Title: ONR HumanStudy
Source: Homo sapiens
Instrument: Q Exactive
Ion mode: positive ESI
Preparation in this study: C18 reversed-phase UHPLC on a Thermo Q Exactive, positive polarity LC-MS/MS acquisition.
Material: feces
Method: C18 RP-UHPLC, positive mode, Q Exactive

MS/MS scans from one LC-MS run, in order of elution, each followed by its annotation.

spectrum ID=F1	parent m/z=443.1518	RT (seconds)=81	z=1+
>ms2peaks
95.011 = 2
113.021 = 4 (C3H6NaO3+)
123.045 = 2 (C7H7O2+)
139.039 = 5 (C7H7O3+)
161.023 = 2 (C9H5O3+)
173.021 = 20 (C8H6NaO3+)
174.027 = 3
185.042 = 5 (C6H10NaO5+)
201.040 = 2 (C8H9O6+)
203.055 = 2 (C8H11O6+)
206.055 = 12
259.078 = 5 (C9H16NaO7+ loss of C9H12O4)
413.148 = 3
443.152 = 100 (precursor)
Likely formula C18H28O11 ([M+Na]+, ion C18H28NaO11+).

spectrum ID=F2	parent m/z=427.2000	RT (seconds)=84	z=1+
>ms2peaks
85.028 = 29 (C4H5O2+)
135.082 = 24
161.098 = 19 (C11H13O+)
175.078 = 23
187.114 = 21
201.130 = 18
203.107 = 29 (C13H15O2+)
225.077 = 17 (C11H13O5+)
229.125 = 19
246.996 = 18
247.132 = 56 (C15H19O3+ loss of C6H12O6)
265.143 = 100 (C15H21O4+ loss of C6H10O5)
266.151 = 17
345.001 = 27
Likely formula C21H30O9 ([M+H]+, ion C21H31O9+).

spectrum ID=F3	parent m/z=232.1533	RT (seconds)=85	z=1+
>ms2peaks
60.045 = 11
71.049 = 11 (C4H7O+ loss of C7H15NO3)
107.049 = 10 (C7H7O+ loss of C4H15NO3)
109.065 = 10 (C7H9O+ loss of C4H13NO3)
111.082 = 8 (C7H11O+ loss of C4H11NO3)
139.076 = 12 (C8H11O2+ loss of C3H11NO2)
151.075 = 10 (C9H11O2+ loss of C2H11NO2)
153.091 = 10 (C9H13O2+ loss of C2H9NO2)
157.088 = 8
161.096 = 19 (C11H13O+ loss of H9NO3)
179.107 = 100 (C11H15O2+ loss of 2 H2O + NH3)
180.110 = 18
197.117 = 28 (C11H17O3+ loss of H2O + NH3)
199.097 = 14
Likely formula C11H18O4 ([M+NH4]+, ion C11H22NO4+).

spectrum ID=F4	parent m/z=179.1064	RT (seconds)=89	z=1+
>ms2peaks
71.049 = 6 (C4H7O+ loss of C7H8O)
91.054 = 5 (C7H7+ loss of C4H8O2)
93.070 = 6 (C7H9+ loss of C4H6O2)
95.049 = 6 (C6H7O+ loss of C5H8O)
107.049 = 6 (C7H7O+ loss of C4H8O)
111.968 = 6
119.049 = 7 (C8H7O+ loss of C3H8O)
121.065 = 100 (C8H9O+ loss of C3H6O)
133.101 = 8 (C10H13+ loss of CH2O2)
135.080 = 7
138.091 = 9
147.044 = 13
161.096 = 6 (C11H13O+ loss of H2O)
179.106 = 10 (precursor)
Composition C11H15O2+; not identified further. May be an in-source fragment.

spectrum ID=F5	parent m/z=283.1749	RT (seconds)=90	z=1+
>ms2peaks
89.060 = 100 (C4H9O2+ loss of C8H18O5)
90.063 = 4
99.044 = 4
109.064 = 3
125.059 = 3
133.086 = 40 (C6H13O3+ loss of C6H14O4)
134.089 = 2
167.070 = 3
177.112 = 8 (C8H17O4+ loss of C4H10O3)
181.050 = 2
225.091 = 3
253.086 = 7
265.140 = 11
267.156 = 7
[M+H]+ of C12H26O7. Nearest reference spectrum Hexaethylene glycol, OCCOCCOCCOCCOCCOCCO; the fit is partial, so an isomer is as likely. (Organic oxygen compounds / Organooxygen compounds)

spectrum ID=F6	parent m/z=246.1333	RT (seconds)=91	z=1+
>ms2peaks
86.024 = 45 (C3H4NO2+ loss of C8H16O3)
111.044 = 26 (C6H7O2+ loss of C5H13NO3)
119.086 = 19 (C9H11+ loss of C2H9NO5)
123.080 = 20
125.060 = 31 (C7H9O2+ loss of C4H11NO3)
132.029 = 100 (C4H6NO4+ loss of C7H14O)
153.055 = 27 (C8H9O3+ loss of C3H11NO2)
153.091 = 71 (C9H13O2+ loss of C2H7NO3)
171.065 = 83 (C8H11O4+ loss of C3H9NO)
193.086 = 37 (C11H13O3+ loss of 2 H2O + NH3)
195.102 = 26
211.097 = 64 (C11H15O4+ loss of H2O + NH3)
213.112 = 69
231.086 = 19
Composition C11H20NO5+; not identified further.

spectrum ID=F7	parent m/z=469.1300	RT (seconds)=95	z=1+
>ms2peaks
123.045 = 2 (C7H7O2+)
153.055 = 2 (C8H9O3+)
168.141 = 2
181.051 = 5 (C9H9O4+)
185.044 = 2
185.083 = 5
209.082 = 2 (C11H13O4+)
241.144 = 5 (C13H21O4+)
325.093 = 2 (C15H17O8+ loss of C4H9NaO4)
329.088 = 2 (C14H17O9+ loss of C5H9NaO3)
407.131 = 17 (C18H24NaO9+ loss of CH2O3)
408.141 = 3
409.114 = 3
469.131 = 100 (precursor)
Likely formula C19H26O12 ([M+Na]+, ion C19H26NaO12+).
Structure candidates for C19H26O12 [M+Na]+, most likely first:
- COc1cc(OC2OC(COC(=O)CC(C)(O)CC(=O)O)C(O)C(O)C2O)ccc1O (53%)
- something else (47%)

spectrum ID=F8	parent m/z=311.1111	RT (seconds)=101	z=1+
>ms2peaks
103.039 = 23 (C4H7O3+)
149.060 = 13 (C9H9O2+ loss of C6H10O5)
191.070 = 12 (C11H11O3+ loss of C4H8O4)
192.078 = 21
197.081 = 39 (C10H13O4+ loss of C5H6O3)
206.057 = 28
209.084 = 13
221.081 = 100 (C12H13O4+ loss of C3H6O3)
222.084 = 14
223.097 = 23 (C12H15O4+ loss of C3H4O3)
236.067 = 37
251.091 = 29 (C13H15O5+ loss of C2H4O2)
275.091 = 12 (C15H15O5+ loss of 2 H2O)
311.114 = 32 (precursor)
Composition C15H19O7+; not identified further.
